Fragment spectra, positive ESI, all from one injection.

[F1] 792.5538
(184.0724, 999), (185.0863, 49), (211.1429, 54), (314.1225, 49), (352.2847, 52) [C21H38NO3+],
(476.8366, 66), (605.5487, 58) [C39H73O4+], (606.5549, 164), (651.5306, 162), (652.5400, 53) [C39H75NO4P+]
ID: Ion formula C45H79NO8P+; adduct and structure open. Estimated probability 0.98. It comes off at 6.7 min.

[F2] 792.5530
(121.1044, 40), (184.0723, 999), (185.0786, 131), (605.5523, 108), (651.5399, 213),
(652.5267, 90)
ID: Ion formula C45H79NO8P+; adduct and structure open. Likely class: Glycerophospholipids. Estimated probability 0.97. It comes off at 8.0 min.

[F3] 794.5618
(133.0955, 74), (184.0719, 999), (185.0781, 194), (310.3114, 71) [C20H40NO+], (385.2581, 99),
(605.5527, 113), (606.5613, 104), (651.5399, 370), (652.5378, 149), (653.5558, 83)
ID: Ion C45H81NO8P+, likely [M+H]+ of C45H80NO8P; structure open. Likely class: Glycerophospholipids. Estimated probability 0.92. It comes off at 8.4 min.

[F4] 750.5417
(109.0971, 54), (129.0509, 63), (147.1160, 42) [C11H15+], (184.0729, 999), (280.2686, 42),
(361.2727, 179) [C23H37O3+], (387.2898, 247) [C25H39O3+], (388.2877, 63), (390.2840, 67)
ID: Ion formula C43H77NO7P+; adduct and structure open. Likely class: Glycerophospholipids. Estimated probability 0.95. It comes off at 9.0 min.

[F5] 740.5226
(95.0891, 77), (184.0703, 207), (203.1806, 120), (239.2349, 90) [C16H31O+], (313.2739, 570) [C19H37O3+],
(330.2802, 133) [C22H36NO+], (361.2725, 95) [C23H37O3+], (599.5061, 999) [C39H67O4+], (600.5087, 330), (601.5184, 130) [C39H69O4+]
ID: Ion formula C41H75NO8P+; adduct and structure open. Likely class: Glycerophospholipids. Estimated probability 1.00. It comes off at 9.4 min.

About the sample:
Instrument: maXis
Method: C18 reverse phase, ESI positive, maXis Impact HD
Run type: blank
Study: Antibiotic Mice All Tissue
